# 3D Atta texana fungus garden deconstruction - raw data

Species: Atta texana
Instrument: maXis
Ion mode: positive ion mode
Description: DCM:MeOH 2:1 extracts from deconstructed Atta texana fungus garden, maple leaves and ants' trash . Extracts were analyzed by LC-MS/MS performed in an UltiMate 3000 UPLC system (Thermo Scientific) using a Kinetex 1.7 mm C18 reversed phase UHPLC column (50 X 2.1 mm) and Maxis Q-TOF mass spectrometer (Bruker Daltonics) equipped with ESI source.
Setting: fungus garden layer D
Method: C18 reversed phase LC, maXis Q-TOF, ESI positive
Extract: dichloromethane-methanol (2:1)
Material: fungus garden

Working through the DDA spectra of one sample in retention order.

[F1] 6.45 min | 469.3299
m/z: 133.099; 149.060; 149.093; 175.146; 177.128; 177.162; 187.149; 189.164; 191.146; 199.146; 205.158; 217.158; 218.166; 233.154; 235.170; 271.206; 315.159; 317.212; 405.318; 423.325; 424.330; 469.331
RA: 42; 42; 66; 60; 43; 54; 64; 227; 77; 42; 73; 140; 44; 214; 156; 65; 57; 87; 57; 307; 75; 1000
ann: -; C9H9O2+; -; -; C12H17O+; -; C14H19+; C14H21+; -; -; C14H21O+; C15H21O+; C15H22O+•; C15H21O2+; C15H23O2+; C19H27O+; C19H23O4+; C20H29O3+; -; C29H43O2+ (loss of CH2O2); -; C30H45O4+ (precursor)
What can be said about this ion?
Ion formula C30H45O4+; adduct and structure open. Estimated probability 1.00.

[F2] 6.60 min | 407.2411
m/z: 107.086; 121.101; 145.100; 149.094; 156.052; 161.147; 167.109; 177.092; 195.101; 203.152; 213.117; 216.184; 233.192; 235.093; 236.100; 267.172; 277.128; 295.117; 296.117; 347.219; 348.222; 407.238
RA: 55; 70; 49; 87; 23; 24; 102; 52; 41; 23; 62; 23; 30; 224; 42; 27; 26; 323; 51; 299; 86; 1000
ann: C8H11+; C9H13+; C11H13+; C8H14NaO+; -; -; -; -; C11H15O3+; -; -; -; -; C11H16NaO4+; -; -; -; C13H20NaO6+; -; C19H32NaO4+ (loss of C2H4O2); -; C21H36NaO6+ (precursor)
Best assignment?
Ion C21H36NaO6+, likely [M+Na]+ of C21H36O6; structure open. Estimated probability 0.95.

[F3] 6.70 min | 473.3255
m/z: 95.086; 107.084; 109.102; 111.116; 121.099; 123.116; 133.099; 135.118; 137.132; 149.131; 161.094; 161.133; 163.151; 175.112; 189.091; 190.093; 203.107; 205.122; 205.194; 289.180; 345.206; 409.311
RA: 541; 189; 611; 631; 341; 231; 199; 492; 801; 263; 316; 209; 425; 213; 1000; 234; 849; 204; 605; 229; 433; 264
ann: C7H11+; C8H11+; C8H13+; C8H15+; -; C9H15+; -; -; C10H17+; -; -; C12H17+; -; C12H15O+; C12H13O2+; -; C13H15O2+; C13H17O2+; C15H25+; C18H25O3+; C21H29O4+; C28H41O2+ (loss of CH2O2 + H2O)
Identity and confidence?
Best ion formula, uncertain: C29H45O5+. Estimated probability 0.65.

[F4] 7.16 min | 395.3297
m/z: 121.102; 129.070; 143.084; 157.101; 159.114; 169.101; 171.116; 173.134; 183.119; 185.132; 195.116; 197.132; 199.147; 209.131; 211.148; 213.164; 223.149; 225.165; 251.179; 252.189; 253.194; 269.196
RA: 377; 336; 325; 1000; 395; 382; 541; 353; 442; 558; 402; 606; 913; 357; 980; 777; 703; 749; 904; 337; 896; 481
ann: C9H13+; C10H9+; -; C12H13+; -; C13H13+; -; -; -; C14H17+; C15H15+; C15H17+; C15H19+; -; C16H19+; C16H21+; C17H19+; -; C19H23+; -; C19H25+; -
Identity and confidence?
Ion formula C28H43O+; adduct and structure open. Estimated probability 1.00.

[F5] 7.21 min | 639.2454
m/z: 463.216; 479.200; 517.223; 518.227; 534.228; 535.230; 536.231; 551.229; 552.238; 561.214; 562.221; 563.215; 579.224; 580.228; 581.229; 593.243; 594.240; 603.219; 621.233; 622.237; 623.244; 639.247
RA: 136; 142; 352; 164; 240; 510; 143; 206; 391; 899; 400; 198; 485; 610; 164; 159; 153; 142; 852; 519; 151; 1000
ann: -; C33H25N3O+•; -; -; C34H32NO5+; -; -; C32H31N4O5+ (loss of C3H4O3); C34H34NO6+ (loss of CHN3O2); C33H29N4O5+ (loss of C2H6O3); -; -; C33H31N4O6+ (loss of C2H4O2); C33H32N4O6+•; -; -; -; -; C35H33N4O7+ (loss of H2O); -; -; C35H35N4O8+ (precursor)
Annotation?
Ion C35H35N4O8+, likely [M+H]+ of C35H34N4O8; structure open. Class: Tetrapyrroles and derivatives. Estimated probability 0.93.

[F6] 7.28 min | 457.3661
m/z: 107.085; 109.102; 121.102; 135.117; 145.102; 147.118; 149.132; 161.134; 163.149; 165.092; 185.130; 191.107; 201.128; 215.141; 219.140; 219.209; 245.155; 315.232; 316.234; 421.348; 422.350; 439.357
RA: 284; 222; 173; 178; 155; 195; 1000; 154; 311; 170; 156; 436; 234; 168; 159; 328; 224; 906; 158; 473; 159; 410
ann: C8H11+; C8H13+; C9H13+; C10H15+; C11H13+; C11H15+; C11H17+; -; C12H19+; C10H13O2+; -; C12H15O2+; C14H17O+; -; -; C16H27+; C16H21O2+; C21H31O2+; -; C30H45O+ (loss of 2 H2O); -; C30H47O2+ (loss of H2O)
What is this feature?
Ion formula C30H49O3+; adduct and structure open. Estimated probability 1.00.

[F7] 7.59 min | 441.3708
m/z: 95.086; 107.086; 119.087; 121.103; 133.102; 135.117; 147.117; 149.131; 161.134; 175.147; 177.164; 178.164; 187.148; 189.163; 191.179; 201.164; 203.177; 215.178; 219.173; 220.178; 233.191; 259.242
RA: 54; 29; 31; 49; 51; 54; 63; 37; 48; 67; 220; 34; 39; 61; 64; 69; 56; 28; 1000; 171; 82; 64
ann: C7H11+; -; -; -; -; C10H15+; C11H15+; -; -; -; C13H21+; -; -; C14H21+; C14H23+; C15H21+; -; -; C15H23O+; -; C16H25O+; C19H31+
What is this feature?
Ion formula C30H49O2+; adduct and structure open. Estimated probability 0.99.

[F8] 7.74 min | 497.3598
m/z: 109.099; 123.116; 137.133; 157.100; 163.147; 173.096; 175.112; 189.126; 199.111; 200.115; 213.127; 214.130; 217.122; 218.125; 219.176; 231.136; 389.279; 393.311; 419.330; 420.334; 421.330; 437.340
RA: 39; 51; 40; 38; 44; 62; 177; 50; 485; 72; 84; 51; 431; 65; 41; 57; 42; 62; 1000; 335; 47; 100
ann: -; C9H15+; C10H17+; -; -; C12H13O+; C12H15O+; -; C14H15O+; -; C15H17O+; -; C14H17O2+; -; -; -; -; -; C30H43O+ (loss of C2H6O3); -; C26H45O4+ (loss of C6H4); C30H45O2+ (loss of C2H4O2)
What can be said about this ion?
Ion formula C32H49O4+; adduct and structure open. Estimated probability 1.00.

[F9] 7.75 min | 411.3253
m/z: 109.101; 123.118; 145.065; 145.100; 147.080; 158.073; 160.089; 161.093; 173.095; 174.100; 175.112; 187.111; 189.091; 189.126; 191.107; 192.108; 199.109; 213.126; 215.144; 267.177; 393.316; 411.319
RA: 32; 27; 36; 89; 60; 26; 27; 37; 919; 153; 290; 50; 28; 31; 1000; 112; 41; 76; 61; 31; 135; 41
ann: -; -; -; C11H13+; C10H11O+; -; -; -; C12H13O+; -; C12H15O+; C13H15O+; -; -; C12H15O2+; -; -; -; -; -; C28H41O+ (loss of H2O); -
What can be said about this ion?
Ion formula C28H43O2+; adduct and structure open. Estimated probability 1.00.

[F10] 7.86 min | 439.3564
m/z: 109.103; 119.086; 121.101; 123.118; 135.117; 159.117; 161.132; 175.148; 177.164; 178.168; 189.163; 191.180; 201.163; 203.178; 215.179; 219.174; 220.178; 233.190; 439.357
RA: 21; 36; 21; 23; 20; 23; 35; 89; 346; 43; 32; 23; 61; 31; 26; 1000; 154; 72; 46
ann: -; -; -; -; -; -; -; C13H19+; C13H21+; -; -; -; C15H21+; -; -; C15H23O+; -; C16H25O+; C30H47O2+ (precursor)
Which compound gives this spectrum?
Ion C30H47O2+, likely [M+H]+ of C30H46O2; structure open. Estimated probability 0.75.

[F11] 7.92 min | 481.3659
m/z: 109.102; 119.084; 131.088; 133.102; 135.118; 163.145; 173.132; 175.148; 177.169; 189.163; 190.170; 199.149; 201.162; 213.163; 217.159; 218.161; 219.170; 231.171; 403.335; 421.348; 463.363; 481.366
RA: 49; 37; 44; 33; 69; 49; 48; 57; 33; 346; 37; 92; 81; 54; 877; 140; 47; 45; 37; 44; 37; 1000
ann: C8H13+; -; -; -; -; -; C13H17+; C13H19+; -; C14H21+; -; C15H19+; -; C16H21+; C15H21O+; -; -; -; C30H43+ (loss of C2H6O3); C30H45O+ (loss of C2H4O2); -; C32H49O3+ (precursor)
Annotation?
Ion formula C32H49O3+; adduct and structure open. Estimated probability 0.93.

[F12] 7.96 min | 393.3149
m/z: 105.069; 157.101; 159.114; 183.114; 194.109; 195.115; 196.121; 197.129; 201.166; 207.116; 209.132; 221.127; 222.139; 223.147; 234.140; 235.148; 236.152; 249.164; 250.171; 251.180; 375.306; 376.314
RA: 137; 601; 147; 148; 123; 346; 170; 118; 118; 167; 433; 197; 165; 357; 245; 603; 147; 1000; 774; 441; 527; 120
ann: C8H9+; C12H13+; -; -; C15H14+•; -; -; -; -; C16H15+; C16H17+; -; -; C17H19+; C18H18+•; C18H19+; -; C19H21+; C19H22+•; C19H23+; C28H39+ (loss of H2O); -
What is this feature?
Best ion formula, uncertain: C28H41O+. Estimated probability 0.86.

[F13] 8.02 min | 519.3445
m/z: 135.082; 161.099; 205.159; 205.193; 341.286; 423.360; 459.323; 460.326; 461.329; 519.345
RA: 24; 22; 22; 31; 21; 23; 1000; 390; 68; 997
ann: -; -; -; -; -; -; C30H44NaO2+ (loss of C2H4O2); -; -; C32H48NaO4+ (precursor)
Which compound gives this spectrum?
Ion formula C32H48NaO4+; adduct and structure open. This ion alone may not settle the call. Estimated probability 0.96.

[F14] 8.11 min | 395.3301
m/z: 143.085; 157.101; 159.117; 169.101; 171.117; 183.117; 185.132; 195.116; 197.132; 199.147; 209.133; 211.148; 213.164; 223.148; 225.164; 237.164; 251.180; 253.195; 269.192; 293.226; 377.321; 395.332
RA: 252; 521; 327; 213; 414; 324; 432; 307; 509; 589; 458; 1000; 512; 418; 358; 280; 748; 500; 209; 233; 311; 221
ann: C11H11+; C12H13+; C12H15+; C13H13+; C13H15+; C14H15+; C14H17+; C15H15+; C15H17+; -; C16H17+; C16H19+; C16H21+; C17H19+; C17H21+; C18H21+; C19H23+; C19H25+; -; C22H29+; C28H41+ (loss of H2O); C28H43O+ (precursor)
Best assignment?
Ion formula C28H43O+; adduct and structure open. Estimated probability 1.00.
Ranked candidates: Cerevisterol, CC(C)C(C)C=CC(C)C1CCC2C3=CC(O)C4(O)CC(O)CCC4(C)C3CCC21C as [M+H-2H2O]+: 17% | ergosta-5,7,22,24(28)-tetraen-3beta-ol, C=C(C=CC(C)C1CCC2C3=CC=C4CC(O)CCC4(C)C3CCC21C)C(C)C as [M+H]+: 14% | 2beta,3beta,12alpha-trihydroxyergosta-7,22-diene, CC(C)C(C)C=CC(C)C1CCC2C3=CCC4CC(O)C(O)CC4(C)C3CC(O)C21C as [M+H-2H2O]+: 6% | other: 63%

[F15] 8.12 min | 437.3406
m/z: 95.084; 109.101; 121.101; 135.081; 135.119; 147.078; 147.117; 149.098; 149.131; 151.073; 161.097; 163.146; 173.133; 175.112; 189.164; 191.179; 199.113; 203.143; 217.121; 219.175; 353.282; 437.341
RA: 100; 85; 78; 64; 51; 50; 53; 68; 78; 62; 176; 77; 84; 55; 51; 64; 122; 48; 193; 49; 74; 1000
ann: -; C8H13+; C9H13+; C9H11O+; -; -; C11H15+; -; C11H17+; -; C11H13O+; -; -; C12H15O+; C14H21+; C14H23+; -; C14H19O+; C14H17O2+; C15H23O+; C25H37O+ (loss of C5H8O); C30H45O2+ (precursor)
Identity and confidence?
Ion formula C30H45O2+; adduct and structure open. Estimated probability 1.00.

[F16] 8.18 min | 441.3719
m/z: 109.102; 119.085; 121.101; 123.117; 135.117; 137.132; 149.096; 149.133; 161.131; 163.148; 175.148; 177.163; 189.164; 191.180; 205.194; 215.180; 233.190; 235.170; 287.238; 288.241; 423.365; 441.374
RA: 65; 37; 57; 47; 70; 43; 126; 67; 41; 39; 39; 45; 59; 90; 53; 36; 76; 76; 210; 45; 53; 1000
ann: C8H13+; C9H11+; C9H13+; C9H15+; C10H15+; C10H17+; C10H13O+; C11H17+; -; C12H19+; C13H19+; C13H21+; C14H21+; C14H23+; -; C16H23+; C16H25O+; C15H23O2+; C20H31O+; -; -; C30H49O2+ (precursor)
Which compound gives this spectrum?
[M+H]+ of C30H48O2. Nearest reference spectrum 11-oxo-alpha-amyrin, CC1CCC2(C)CCC3(C)C(=CC(=O)C4C5(C)CCC(O)C(C)(C)C5CCC43C)C2C1C; the fit is partial, so an isomer is as likely.

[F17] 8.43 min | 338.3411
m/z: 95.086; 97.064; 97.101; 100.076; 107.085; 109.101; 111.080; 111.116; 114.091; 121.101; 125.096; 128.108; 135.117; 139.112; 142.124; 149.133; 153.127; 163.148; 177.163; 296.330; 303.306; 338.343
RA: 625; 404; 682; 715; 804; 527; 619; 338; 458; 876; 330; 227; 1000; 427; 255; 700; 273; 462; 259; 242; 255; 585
ann: C7H11+; -; C7H13+; C5H10NO+; C8H11+; C8H13+; -; C8H15+; C6H12NO+; C9H13+; C8H13O+; C7H14NO+; C10H15+; C9H15O+; -; C11H17+; C10H17O+; C12H19+; C13H21+; C20H42N+ (loss of C2H2O); -; C22H44NO+ (precursor)
Best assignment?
C22H43NO, [M+H]+: FA 22:1 amide or an isomer (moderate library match). Double-bond position and branching are not determined.

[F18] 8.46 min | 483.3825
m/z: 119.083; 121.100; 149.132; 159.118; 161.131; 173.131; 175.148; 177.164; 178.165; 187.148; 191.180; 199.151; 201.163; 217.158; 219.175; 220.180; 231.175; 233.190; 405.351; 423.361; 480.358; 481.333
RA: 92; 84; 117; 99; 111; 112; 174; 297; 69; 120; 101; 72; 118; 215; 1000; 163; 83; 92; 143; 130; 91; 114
ann: -; C9H13+; C11H17+; -; -; C13H17+; C13H19+; C13H21+; -; C14H19+; -; -; C15H21+; C15H21O+; C15H23O+; -; C16H23O+; C16H25O+; C30H45+ (loss of C2H6O3); C30H47O+ (loss of C2H4O2); -; -
Best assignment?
Ion C32H51O3+, likely [M+H]+ of C32H50O3; structure open. Estimated probability 0.94.

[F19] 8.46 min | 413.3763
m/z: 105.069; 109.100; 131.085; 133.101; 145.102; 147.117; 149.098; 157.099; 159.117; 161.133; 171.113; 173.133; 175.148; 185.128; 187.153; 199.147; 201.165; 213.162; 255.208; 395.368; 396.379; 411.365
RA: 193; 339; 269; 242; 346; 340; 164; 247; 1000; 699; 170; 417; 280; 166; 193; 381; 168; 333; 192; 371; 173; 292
ann: C8H9+; -; C10H11+; C10H13+; -; C11H15+; -; -; C12H15+; C12H17+; -; C13H17+; C13H19+; -; -; C15H19+; -; -; -; C29H47+ (loss of H2O); -; -
What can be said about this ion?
Ion formula C29H49O+; adduct and structure open. Estimated probability 0.99.

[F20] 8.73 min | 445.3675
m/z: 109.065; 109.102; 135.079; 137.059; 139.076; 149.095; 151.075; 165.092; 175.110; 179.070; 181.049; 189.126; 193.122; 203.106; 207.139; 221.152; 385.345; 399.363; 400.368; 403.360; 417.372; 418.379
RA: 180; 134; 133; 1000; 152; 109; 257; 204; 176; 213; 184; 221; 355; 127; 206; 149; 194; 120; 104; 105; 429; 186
ann: C7H9O+; -; -; C8H9O2+; C8H11O2+; -; C9H11O2+; -; -; C10H11O3+; -; -; C12H17O2+; C13H15O2+; C13H19O2+; -; C27H45O+ (loss of C2H4O2); C28H47O+ (loss of CH2O2); C28H48O+•; -; C28H49O2+ (loss of CO); -
Which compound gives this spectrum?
Best ion formula, uncertain: C29H49O3+. Estimated probability 0.55.

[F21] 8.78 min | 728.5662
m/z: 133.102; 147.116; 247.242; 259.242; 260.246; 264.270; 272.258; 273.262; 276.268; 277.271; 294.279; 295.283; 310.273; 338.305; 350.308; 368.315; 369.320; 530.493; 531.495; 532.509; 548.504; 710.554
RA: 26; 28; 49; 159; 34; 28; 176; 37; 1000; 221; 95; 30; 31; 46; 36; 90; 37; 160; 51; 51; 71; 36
ann: -; -; C18H31+; C19H31+; -; -; C16H34NO2+; -; C19H34N+; -; C19H36NO+; -; -; C21H40NO2+; -; C22H42NO3+; -; C35H64NO2+; -; C35H66NO2+; C35H66NO3+; -
Identity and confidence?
Lipid HexCer 35:2;O3 (C41H77NO9, [M+H]+); chains and positions are not fixed. Estimated probability 0.96.

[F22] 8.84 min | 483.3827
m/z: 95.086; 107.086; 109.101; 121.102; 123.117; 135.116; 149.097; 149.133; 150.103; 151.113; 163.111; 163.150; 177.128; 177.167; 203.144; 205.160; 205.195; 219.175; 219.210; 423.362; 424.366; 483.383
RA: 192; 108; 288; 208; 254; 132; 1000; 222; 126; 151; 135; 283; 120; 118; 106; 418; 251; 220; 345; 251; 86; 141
ann: C7H11+; C8H11+; C8H13+; C9H13+; C9H15+; C10H15+; C10H13O+; C11H17+; -; -; C11H15O+; -; -; -; -; -; C15H25+; C15H23O+; C16H27+; C30H47O+ (loss of C2H4O2); -; C32H51O3+ (precursor)
Identity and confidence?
Ion C32H51O3+, likely [M+H]+ of C32H50O3; structure open. Estimated probability 0.99.

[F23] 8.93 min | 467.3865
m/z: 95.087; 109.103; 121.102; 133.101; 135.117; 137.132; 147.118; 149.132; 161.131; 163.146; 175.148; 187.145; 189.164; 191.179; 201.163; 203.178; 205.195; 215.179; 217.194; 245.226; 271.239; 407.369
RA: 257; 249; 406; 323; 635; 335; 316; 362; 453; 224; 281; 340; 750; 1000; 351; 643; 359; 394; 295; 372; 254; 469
ann: -; -; C9H13+; C10H13+; C10H15+; C10H17+; -; C11H17+; C12H17+; -; C13H19+; -; C14H21+; C14H23+; C15H21+; -; C15H25+; C16H23+; C16H25+; C18H29+; -; C30H47+ (loss of C2H4O2)
Which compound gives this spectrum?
Ion formula C32H51O2+; adduct and structure open. Class: Prenol lipids. Estimated probability 1.00.

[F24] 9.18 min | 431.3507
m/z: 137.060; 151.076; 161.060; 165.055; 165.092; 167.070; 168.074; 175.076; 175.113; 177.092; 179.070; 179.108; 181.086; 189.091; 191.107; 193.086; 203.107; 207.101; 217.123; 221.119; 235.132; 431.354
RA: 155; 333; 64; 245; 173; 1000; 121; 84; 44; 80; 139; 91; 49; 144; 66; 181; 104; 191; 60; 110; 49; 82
ann: C8H9O2+; C9H11O2+; C10H9O2+; C9H9O3+; C10H13O2+; C9H11O3+; -; C11H11O2+; -; C11H13O2+; C10H11O3+; -; C10H13O3+; C12H13O2+; C12H15O2+; C11H13O3+; C13H15O2+; C12H15O3+; C14H17O2+; -; C14H19O3+; C28H47O3+ (precursor)
Identity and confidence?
Best ion formula, uncertain: C28H47O3+. Estimated probability 0.72.

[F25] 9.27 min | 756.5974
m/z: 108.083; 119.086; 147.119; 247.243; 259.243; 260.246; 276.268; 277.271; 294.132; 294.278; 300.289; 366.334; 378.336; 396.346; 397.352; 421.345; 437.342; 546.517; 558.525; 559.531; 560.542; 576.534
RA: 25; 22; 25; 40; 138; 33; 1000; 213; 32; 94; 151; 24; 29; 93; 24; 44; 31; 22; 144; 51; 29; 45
ann: -; -; -; -; C19H31+; -; C19H34N+; -; -; C19H36NO+; C18H38NO2+; -; -; C24H46NO3+; -; -; -; -; C37H68NO2+; -; -; C37H70NO3+
Identity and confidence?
Ion C43H82NO9+, likely [M+H]+ of C43H81NO9; structure open. Estimated probability 0.98.

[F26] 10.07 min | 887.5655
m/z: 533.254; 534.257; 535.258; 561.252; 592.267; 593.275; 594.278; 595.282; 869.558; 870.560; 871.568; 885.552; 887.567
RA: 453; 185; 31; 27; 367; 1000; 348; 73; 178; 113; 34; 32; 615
ann: C33H33N4O3+; -; -; -; C37H38NO6+; C35H37N4O5+; -; -; C55H73N4O5+ (loss of H2O); C55H74N4O5+•; -; -; C55H75N4O6+ (precursor)
Identity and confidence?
Ion C55H75N4O6+, likely [M+H]+ of C55H74N4O6; structure open. Estimated probability 0.98.

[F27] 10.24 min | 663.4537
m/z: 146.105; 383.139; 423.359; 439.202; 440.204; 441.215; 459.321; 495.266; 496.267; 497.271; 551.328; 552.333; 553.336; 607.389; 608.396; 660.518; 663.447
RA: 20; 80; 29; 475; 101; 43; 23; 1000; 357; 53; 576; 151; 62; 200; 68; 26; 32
ann: -; C22H24O4P+; -; C26H32O4P+; -; -; -; C30H40O4P+; -; -; C34H48O4P+; -; -; C38H56O4P+ (loss of C4H8); -; -; C42H64O4P+ (precursor)
Which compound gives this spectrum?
[M+H]+, C42H63O4P, c1(C(C)(C)C)cc(C(C)(C)C)ccc1OP(=O)(Oc1ccc(C(C)(C)C)cc1C(C)(C)C)Oc1ccc(C(C)(C)C)cc1C(C)(C)C, Tris(2,4-di-tert-butylphenyl)phosphate [level 2]
